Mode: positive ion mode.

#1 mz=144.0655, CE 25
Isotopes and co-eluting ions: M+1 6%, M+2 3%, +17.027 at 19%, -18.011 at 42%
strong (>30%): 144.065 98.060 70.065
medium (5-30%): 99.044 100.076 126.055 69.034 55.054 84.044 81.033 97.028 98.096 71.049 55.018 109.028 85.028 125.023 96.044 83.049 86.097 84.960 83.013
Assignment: Ion formula C6H10NO3+; adduct and structure open. May be an in-source fragment. (p = 1.00). Retention time: 2.0 min.
Fragment ions: m/z 55.018 C3H3O+ (loss of C3H7NO2); m/z 55.054 C4H7+ (loss of C2H3NO3); m/z 69.034 C4H5O+ (loss of C2H5NO2); m/z 70.065 C4H8N+ (loss of C2H2O3); m/z 71.049 C4H7O+ (loss of C2H3NO2); m/z 81.033 C5H5O+ (loss of CH5NO2); m/z 83.013 C4H3O2+ (loss of C2H7NO); m/z 83.049 C5H7O+ (loss of CH3NO2); m/z 84.044 C4H6NO+ (loss of C2H4O2); m/z 85.028 C4H5O2+ (loss of C2H5NO); m/z 96.044 C5H6NO+ (loss of CH4O2); m/z 97.028 C5H5O2+ (loss of CH5NO); m/z 98.060 C5H8NO+ (loss of CH2O2); m/z 99.044 C5H7O2+ (loss of CH3NO); m/z 100.076 C5H10NO+ (loss of CO2); m/z 109.028 C6H5O2+ (loss of H2O + NH3); m/z 126.055 C6H8NO2+ (loss of H2O); m/z 144.065 C6H10NO3+ (precursor)

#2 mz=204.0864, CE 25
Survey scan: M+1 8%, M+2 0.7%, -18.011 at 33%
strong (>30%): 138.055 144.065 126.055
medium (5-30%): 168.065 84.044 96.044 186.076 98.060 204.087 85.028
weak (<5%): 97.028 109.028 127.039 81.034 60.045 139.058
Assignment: Ion formula C8H14NO5+; adduct and structure open. (p = 1.00). Retention time: 2.0 min.
Fragment ions: m/z 84.044 C4H6NO+; m/z 85.028 C4H5O2+; m/z 96.044 C5H6NO+; m/z 97.028 C5H5O2+; m/z 98.060 C5H8NO+; m/z 109.028 C6H5O2+ (loss of C2H9NO3); m/z 126.055 C6H8NO2+ (loss of C2H6O3); m/z 138.055 C7H8NO2+ (loss of CH6O3); m/z 144.065 C6H10NO3+ (loss of C2H4O2); m/z 168.065 C8H10NO3+ (loss of 2 H2O); m/z 186.076 C8H12NO4+ (loss of H2O); m/z 204.087 C8H14NO5+ (precursor)

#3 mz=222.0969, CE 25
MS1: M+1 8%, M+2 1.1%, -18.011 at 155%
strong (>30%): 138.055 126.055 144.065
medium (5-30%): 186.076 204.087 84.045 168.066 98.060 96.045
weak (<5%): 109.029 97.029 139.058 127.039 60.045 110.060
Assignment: [M+H]+ of N-acetylglucosamine (C8H15NO6); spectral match. CC(=O)NC1C(O)OC(CO)C(O)C1O The isomer N-Acetyl-D-Mannosamine (CC(=O)NC(C=O)C(O)C(O)C(O)CO) fits about as well. Retention time: 2.0 min.
Fragment ions: m/z 60.045 C2H6NO+; m/z 84.045 C4H6NO+; m/z 96.045 C5H6NO+; m/z 97.029 C5H5O2+; m/z 98.060 C5H8NO+; m/z 109.029 C6H5O2+; m/z 126.055 C6H8NO2+ (loss of C2H8O4); m/z 127.039 C6H7O3+ (loss of C2H9NO3); m/z 138.055 C7H8NO2+ (loss of CH8O4); m/z 144.065 C6H10NO3+ (loss of C2H6O3); m/z 168.066 C8H10NO3+ (loss of 3 H2O); m/z 186.076 C8H12NO4+ (loss of 2 H2O); m/z 204.087 C8H14NO5+ (loss of H2O)

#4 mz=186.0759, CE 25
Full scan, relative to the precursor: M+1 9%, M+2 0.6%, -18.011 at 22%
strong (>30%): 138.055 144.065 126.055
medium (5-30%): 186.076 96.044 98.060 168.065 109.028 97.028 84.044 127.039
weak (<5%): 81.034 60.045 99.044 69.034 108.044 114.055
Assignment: Ion formula C8H12NO4+; adduct and structure open. May be an in-source fragment. (p = 1.00). Retention time: 2.0 min.
Fragment ions: m/z 81.034 C5H5O+; m/z 84.044 C4H6NO+; m/z 96.044 C5H6NO+ (loss of C3H6O3); m/z 97.028 C5H5O2+ (loss of C3H7NO2); m/z 98.060 C5H8NO+ (loss of C3H4O3); m/z 109.028 C6H5O2+ (loss of C2H7NO2); m/z 126.055 C6H8NO2+ (loss of C2H4O2); m/z 127.039 C6H7O3+ (loss of C2H5NO); m/z 138.055 C7H8NO2+ (loss of CH4O2); m/z 144.065 C6H10NO3+ (loss of C2H2O); m/z 168.065 C8H10NO3+ (loss of H2O); m/z 186.076 C8H12NO4+ (precursor)

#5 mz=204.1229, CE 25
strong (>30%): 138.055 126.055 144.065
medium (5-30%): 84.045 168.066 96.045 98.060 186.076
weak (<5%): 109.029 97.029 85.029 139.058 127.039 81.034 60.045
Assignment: Ion formula C9H18NO4+; adduct and structure open. (p = 0.98). Retention time: 2.0 min.
Fragment ions: m/z 84.045 C4H6NO+; m/z 96.045 C5H6NO+; m/z 97.029 C5H5O2+; m/z 98.060 C5H8NO+; m/z 109.029 C6H5O2+ (loss of C3H13NO2); m/z 126.055 C6H8NO2+ (loss of C3H10O2); m/z 138.055 C7H8NO2+ (loss of C2H10O2); m/z 144.065 C6H10NO3+ (loss of C3H8O)
Ranked candidates for C9H19NO5 [M+H-H2O]+: 6% 3,4,5,6-tetrahydroxy-2-(propan-2-ylamino)hexanal, CC(C)NC(C=O)C(O)C(O)C(O)CO; 6% 6-(hydroxymethyl)-3-(propan-2-ylamino)oxane-2,4,5-triol, CC(C)NC1C(O)OC(CO)C(O)C1O; 88% something else

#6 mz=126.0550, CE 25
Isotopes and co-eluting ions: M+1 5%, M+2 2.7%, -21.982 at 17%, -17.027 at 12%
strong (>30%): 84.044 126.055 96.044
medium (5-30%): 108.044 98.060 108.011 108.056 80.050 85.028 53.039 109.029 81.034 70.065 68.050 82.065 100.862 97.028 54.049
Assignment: Ion formula C6H8NO2+; adduct and structure open. May be an in-source fragment. (p = 1.00) Possibly an in-source product of scan 1. Retention time: 2.0 min.
Fragment ions: m/z 53.039 C4H5+ (loss of C2H3NO2); m/z 68.050 C4H6N+ (loss of C2H2O2); m/z 70.065 C4H8N+ (loss of C2O2); m/z 80.050 C5H6N+ (loss of CH2O2); m/z 81.034 C5H5O+ (loss of CH3NO); m/z 82.065 C5H8N+ (loss of CO2); m/z 84.044 C4H6NO+ (loss of C2H2O); m/z 85.028 C4H5O2+ (loss of C2H3N); m/z 96.044 C5H6NO+ (loss of CH2O); m/z 97.028 C5H5O2+ (loss of CH3N); m/z 98.060 C5H8NO+ (loss of CO); m/z 108.044 C6H6NO+ (loss of H2O); m/z 109.029 C6H5O2+ (loss of NH3); m/z 126.055 C6H8NO2+ (precursor)

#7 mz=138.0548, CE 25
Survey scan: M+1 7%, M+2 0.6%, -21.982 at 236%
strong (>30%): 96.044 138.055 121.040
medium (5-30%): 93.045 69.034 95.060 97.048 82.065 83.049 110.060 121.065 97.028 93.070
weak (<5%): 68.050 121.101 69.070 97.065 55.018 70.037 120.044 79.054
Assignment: Ion formula C7H8NO2+; adduct and structure open. May be an in-source fragment. (p = 0.98). Retention time: 2.0 min.
Fragment ions: m/z 68.050 C4H6N+ (loss of C3H2O2); m/z 69.034 C4H5O+ (loss of C3H3NO); m/z 82.065 C5H8N+ (loss of C2O2); m/z 83.049 C5H7O+ (loss of C2HNO); m/z 96.044 C5H6NO+ (loss of C2H2O); m/z 97.028 C5H5O2+ (loss of C2H3N); m/z 110.060 C6H8NO+ (loss of CO); m/z 138.055 C7H8NO2+ (precursor)

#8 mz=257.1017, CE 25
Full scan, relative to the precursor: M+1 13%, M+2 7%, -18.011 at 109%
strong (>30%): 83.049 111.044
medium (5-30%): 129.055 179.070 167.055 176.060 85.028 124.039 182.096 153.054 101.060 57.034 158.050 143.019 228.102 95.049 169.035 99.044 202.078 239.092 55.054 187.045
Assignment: Ion formula C12H17O6+; adduct and structure open. This ion alone may not settle the call. (p = 0.96). Retention time: 2.1 min.
Fragment ions: m/z 55.054 C4H7+; m/z 57.034 C3H5O+; m/z 83.049 C5H7O+; m/z 85.028 C4H5O2+; m/z 95.049 C6H7O+; m/z 99.044 C5H7O2+; m/z 101.060 C5H9O2+; m/z 111.044 C6H7O2+; m/z 129.055 C6H9O3+; m/z 153.054 C8H9O3+; m/z 167.055 C5H11O6+ (loss of C7H6); m/z 179.070 C10H11O3+ (loss of C2H6O3); m/z 239.092 C12H15O5+ (loss of H2O)

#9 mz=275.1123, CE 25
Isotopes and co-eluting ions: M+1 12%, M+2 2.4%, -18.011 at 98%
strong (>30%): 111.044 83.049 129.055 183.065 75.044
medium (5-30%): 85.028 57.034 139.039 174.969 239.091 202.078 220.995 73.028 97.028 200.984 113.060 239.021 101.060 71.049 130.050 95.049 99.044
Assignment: Ion formula C12H19O7+; adduct and structure open. (p = 0.98). Retention time: 2.1 min.
Fragment ions: m/z 57.034 C3H5O+; m/z 71.049 C4H7O+; m/z 73.028 C3H5O2+; m/z 75.044 C3H7O2+; m/z 83.049 C5H7O+; m/z 85.028 C4H5O2+; m/z 95.049 C6H7O+; m/z 97.028 C5H5O2+; m/z 99.044 C5H7O2+; m/z 101.060 C5H9O2+; m/z 111.044 C6H7O2+; m/z 113.060 C6H9O2+; m/z 129.055 C6H9O3+; m/z 139.039 C7H7O3+; m/z 183.065 C9H11O4+ (loss of C3H8O3); m/z 239.091 C12H15O5+ (loss of 2 H2O)
Ranked candidates: 6% alpha-Rha-(1->2)-Rha, CC1OC(OC2C(O)OC(C)C(O)C2O)C(O)C(O)C1O as [M+H-2H2O]+; 4% CC1=CC(O)C(O)C(OC2C(C)OC(O)C(O)C2O)O1 as [M+H-H2O]+; 3% CC1OC(OC2C(C)OC(O)C(O)C2O)C(O)C(O)C1O as [M+H-2H2O]+; 87% something else

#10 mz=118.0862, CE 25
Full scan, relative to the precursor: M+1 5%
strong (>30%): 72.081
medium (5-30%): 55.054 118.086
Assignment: Ion formula C5H12NO2+; adduct and structure open. Class: Carboxylic acids and derivatives. (p = 1.00). Retention time: 2.1 min.
Fragment ions: m/z 55.054 C4H7+ (loss of CH5NO2); m/z 72.081 C4H10N+ (loss of CH2O2); m/z 118.086 C5H12NO2+ (precursor)

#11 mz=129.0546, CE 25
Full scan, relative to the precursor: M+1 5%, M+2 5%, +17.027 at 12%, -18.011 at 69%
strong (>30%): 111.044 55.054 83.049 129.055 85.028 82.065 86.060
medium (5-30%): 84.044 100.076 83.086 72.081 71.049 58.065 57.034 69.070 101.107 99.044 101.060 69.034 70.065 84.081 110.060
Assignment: Ion formula C6H9O3+; adduct and structure open. (p = 1.00). Retention time: 2.1 min.
Fragment ions: m/z 55.054 C4H7+ (loss of C2H2O3); m/z 57.034 C3H5O+ (loss of C3H4O2); m/z 69.034 C4H5O+ (loss of C2H4O2); m/z 71.049 C4H7O+ (loss of C2H2O2); m/z 83.049 C5H7O+ (loss of CH2O2); m/z 85.028 C4H5O2+ (loss of C2H4O); m/z 99.044 C5H7O2+ (loss of CH2O); m/z 101.060 C5H9O2+ (loss of CO); m/z 111.044 C6H7O2+ (loss of H2O); m/z 129.055 C6H9O3+ (precursor)

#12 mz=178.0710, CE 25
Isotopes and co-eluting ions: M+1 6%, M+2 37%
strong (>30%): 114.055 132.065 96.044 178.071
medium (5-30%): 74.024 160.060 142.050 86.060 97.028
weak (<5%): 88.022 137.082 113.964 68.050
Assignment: Ion formula C6H12NO5+; adduct and structure open. (p = 1.00). Retention time: 2.2 min.
Fragment ions: m/z 74.024 C2H4NO2+; m/z 86.060 C4H8NO+ (loss of C2H4O4); m/z 96.044 C5H6NO+ (loss of CH6O4); m/z 97.028 C5H5O2+ (loss of CH7NO3); m/z 114.055 C5H8NO2+ (loss of CH2O2 + H2O); m/z 132.065 C5H10NO3+ (loss of CH2O2); m/z 142.050 C6H8NO3+ (loss of 2 H2O); m/z 160.060 C6H10NO4+ (loss of H2O); m/z 178.071 C6H12NO5+ (precursor)

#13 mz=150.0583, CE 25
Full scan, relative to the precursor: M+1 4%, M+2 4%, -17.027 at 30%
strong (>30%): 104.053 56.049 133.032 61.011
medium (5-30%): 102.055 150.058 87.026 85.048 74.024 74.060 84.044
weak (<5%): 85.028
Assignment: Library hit: Methionine; C5H11NO2S; [M+H]+; CSCCC(N)C(=O)O. Retention time: 2.2 min.
Fragment ions: m/z 56.049 C3H6N+ (loss of C2H6O2S); m/z 61.011 C2H5S+ (loss of C3H7NO2); m/z 74.024 C2H4NO2+ (loss of C3H8S); m/z 74.060 C3H8NO+ (loss of C2H4OS); m/z 84.044 C4H6NO+ (loss of CH6OS); m/z 85.028 C4H5O2+ (loss of CH7NS); m/z 87.026 C4H7S+ (loss of CH5NO2); m/z 102.055 C4H8NO2+ (loss of CH4S); m/z 104.053 C4H10NS+ (loss of CH2O2); m/z 133.032 C5H9O2S+ (loss of NH3); m/z 150.058 C5H12NO2S+ (precursor)

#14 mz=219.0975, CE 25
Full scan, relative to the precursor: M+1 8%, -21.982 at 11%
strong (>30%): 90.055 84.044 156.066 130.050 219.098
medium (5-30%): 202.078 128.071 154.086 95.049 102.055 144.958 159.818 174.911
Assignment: C8H14N2O5, [M+H]+: Gamma-Glutamylalanine or an isomer (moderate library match). CC(NC(=O)CCC(N)C(=O)O)C(=O)O. Retention time: 2.3 min.
Fragment ions: m/z 84.044 C4H6NO+; m/z 90.055 C3H8NO2+; m/z 102.055 C4H8NO2+; m/z 128.071 C6H10NO2+ (loss of C2H5NO3); m/z 130.050 C5H8NO3+ (loss of C3H7NO2); m/z 156.066 C7H10NO3+ (loss of CH5NO2); m/z 219.098 C8H15N2O5+ (precursor)

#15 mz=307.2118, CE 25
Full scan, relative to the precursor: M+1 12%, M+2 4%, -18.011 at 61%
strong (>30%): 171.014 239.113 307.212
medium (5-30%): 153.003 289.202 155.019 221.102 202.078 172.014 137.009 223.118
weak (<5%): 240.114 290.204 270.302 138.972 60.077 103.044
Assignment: Unknown. Retention time: 2.3 min.

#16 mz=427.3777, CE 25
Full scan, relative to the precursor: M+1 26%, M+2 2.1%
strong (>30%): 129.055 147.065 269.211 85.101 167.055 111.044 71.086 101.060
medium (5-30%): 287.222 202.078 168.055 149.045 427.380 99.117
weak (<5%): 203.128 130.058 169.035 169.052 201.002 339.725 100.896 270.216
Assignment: Likely formula C26H50O4 ([M+H]+, ion C26H51O4+). (p = 0.99). Retention time: 2.4 min.
Fragment ions: m/z 71.086 C5H11+; m/z 85.101 C6H13+; m/z 99.117 C7H15+; m/z 101.060 C5H9O2+; m/z 111.044 C6H7O2+; m/z 129.055 C6H9O3+; m/z 147.065 C6H11O4+; m/z 203.128 C10H19O4+; m/z 269.211 C16H29O3+; m/z 287.222 C16H31O4+; m/z 427.380 C26H51O4+ (precursor)
Ranked candidates for C26H50O4 [M+H]+: 21% bis(8-methylnonyl) hexanedioate, CC(C)CCCCCCCOC(=O)CCCCC(=O)OCCCCCCCC(C)C; 5% didecyl hexanedioate, CCCCCCCCCCOC(=O)CCCCC(=O)OCCCCCCCCCC; 4% CC(C)CCCC(C)CCOC(=O)CCCCC(=O)OCCC(C)CCCC(C)C (in silico); 4% bis(5-methyl-2-propan-2-ylhexyl) hexanedioate, CC(C)CCC(COC(=O)CCCCC(=O)OCC(CCC(C)C)C(C)C)C(C)C; 4% bis(2-ethyloctyl) hexanedioate, CCCCCCC(CC)COC(=O)CCCCC(=O)OCC(CC)CCCCCC; 62% something else

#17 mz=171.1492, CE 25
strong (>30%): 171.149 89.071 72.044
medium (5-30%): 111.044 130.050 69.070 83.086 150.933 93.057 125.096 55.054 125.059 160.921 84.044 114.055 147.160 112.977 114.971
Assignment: Ion formula C9H19N2O+; adduct and structure open. (p = 0.93). Retention time: 2.4 min.
Fragment ions: m/z 55.054 C4H7+; m/z 69.070 C5H9+; m/z 72.044 C3H6NO+ (loss of C6H13N); m/z 83.086 C6H11+ (loss of C3H8N2O); m/z 84.044 C4H6NO+ (loss of C5H13N); m/z 89.071 C3H9N2O+ (loss of C6H10); m/z 93.057 C6H7N+•; m/z 125.096 C8H13O+ (loss of CH6N2); m/z 171.149 C9H19N2O+ (precursor)

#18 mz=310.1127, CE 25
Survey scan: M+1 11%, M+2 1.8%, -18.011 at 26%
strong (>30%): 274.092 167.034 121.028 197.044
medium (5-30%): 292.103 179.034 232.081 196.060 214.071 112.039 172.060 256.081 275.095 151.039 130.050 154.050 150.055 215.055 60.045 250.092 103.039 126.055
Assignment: Likely formula C11H19NO9 ([M+H]+, ion C11H20NO9+). (p = 0.98). Retention time: 2.5 min.
Fragment ions: m/z 60.045 C2H6NO+; m/z 103.039 C4H7O3+; m/z 112.039 C5H6NO2+; m/z 121.028 C7H5O2+; m/z 126.055 C6H8NO2+; m/z 130.050 C5H8NO3+; m/z 150.055 C8H8NO2+; m/z 151.039 C8H7O3+; m/z 154.050 C7H8NO3+; m/z 167.034 C8H7O4+; m/z 172.060 C7H10NO4+; m/z 179.034 C9H7O4+; m/z 196.060 C9H10NO4+; m/z 197.044 C9H9O5+; m/z 214.071 C9H12NO5+ (loss of C2H8O4); m/z 215.055 C9H11O6+ (loss of C2H9NO3); m/z 232.081 C9H14NO6+ (loss of C2H6O3); m/z 250.092 C9H16NO7+ (loss of C2H4O2); m/z 256.081 C11H14NO6+ (loss of 3 H2O); m/z 274.092 C11H16NO7+ (loss of 2 H2O); m/z 292.103 C11H18NO8+ (loss of H2O)
Ranked candidates for C11H19NO9 [M+H]+: 30% N-acetylneuraminate, CC(=O)NC1C(O)CC(O)(C(=O)O)OC1C(O)C(O)CO; 10% Aceneuramic acid, CC(=O)NC(C(O)CC(=O)C(=O)O)C(O)C(O)C(O)CO; 4% CC(=O)NC1C(O)CC(O)(C(=O)O)OC(CO)C(O)C1O; 3% CC(=O)NC1C(C(=O)O)OC(C(O)C(O)CO)C(O)C1O; 53% something else

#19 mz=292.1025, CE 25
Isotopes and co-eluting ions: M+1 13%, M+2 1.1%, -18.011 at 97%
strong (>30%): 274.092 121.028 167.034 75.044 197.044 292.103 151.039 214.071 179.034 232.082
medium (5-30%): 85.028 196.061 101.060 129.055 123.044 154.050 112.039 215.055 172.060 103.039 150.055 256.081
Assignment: Ion formula C11H18NO8+; adduct and structure open. (p = 1.00) Co-elutes with scan 18, which gives this ion as a fragment: possibly formed in the source. Retention time: 2.5 min.
Fragment ions: m/z 75.044 C3H7O2+; m/z 85.028 C4H5O2+; m/z 101.060 C5H9O2+; m/z 103.039 C4H7O3+; m/z 112.039 C5H6NO2+; m/z 121.028 C7H5O2+; m/z 123.044 C7H7O2+; m/z 129.055 C6H9O3+; m/z 150.055 C8H8NO2+; m/z 151.039 C8H7O3+; m/z 154.050 C7H8NO3+; m/z 167.034 C8H7O4+; m/z 172.060 C7H10NO4+; m/z 179.034 C9H7O4+; m/z 196.061 C9H10NO4+ (loss of C2H8O4); m/z 197.044 C9H9O5+ (loss of C2H9NO3); m/z 214.071 C9H12NO5+ (loss of C2H6O3); m/z 215.055 C9H11O6+ (loss of C2H7NO2); m/z 232.082 C9H14NO6+ (loss of C2H4O2); m/z 256.081 C11H14NO6+ (loss of 2 H2O); m/z 274.092 C11H16NO7+ (loss of H2O); m/z 292.103 C11H18NO8+ (precursor)

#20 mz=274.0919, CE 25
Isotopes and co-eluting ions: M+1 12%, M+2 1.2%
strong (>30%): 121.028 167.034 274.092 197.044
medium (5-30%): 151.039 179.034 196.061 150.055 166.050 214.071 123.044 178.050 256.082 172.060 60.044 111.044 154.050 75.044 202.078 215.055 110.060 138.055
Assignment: Ion formula C11H16NO7+; adduct and structure open. Class: Organooxygen compounds. (p = 1.00). Retention time: 2.5 min.
Fragment ions: m/z 60.044 C2H6NO+; m/z 75.044 C3H7O2+; m/z 110.060 C6H8NO+; m/z 111.044 C6H7O2+; m/z 121.028 C7H5O2+; m/z 123.044 C7H7O2+; m/z 138.055 C7H8NO2+; m/z 150.055 C8H8NO2+; m/z 151.039 C8H7O3+; m/z 154.050 C7H8NO3+; m/z 166.050 C8H8NO3+; m/z 167.034 C8H7O4+; m/z 172.060 C7H10NO4+; m/z 178.050 C9H8NO3+ (loss of C2H8O4); m/z 179.034 C9H7O4+ (loss of C2H9NO3); m/z 196.061 C9H10NO4+ (loss of C2H6O3); m/z 197.044 C9H9O5+ (loss of C2H7NO2); m/z 214.071 C9H12NO5+ (loss of C2H4O2); m/z 215.055 C9H11O6+ (loss of C2H5NO); m/z 256.082 C11H14NO6+ (loss of H2O); m/z 274.092 C11H16NO7+ (precursor)

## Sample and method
Sample origin: Homo sapiens
Instrument: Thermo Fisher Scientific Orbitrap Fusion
Extract: methanol
Material: infant stool
Clinical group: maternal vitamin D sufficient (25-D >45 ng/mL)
Sample: chromatography: Reversed phase; Phenomenex Luna C18 (100 mm x 1 mm, 3-micron, 100 angstrom Pore); vitamin d status: High; sample source: Infant Stool MS Ionization
Dataset: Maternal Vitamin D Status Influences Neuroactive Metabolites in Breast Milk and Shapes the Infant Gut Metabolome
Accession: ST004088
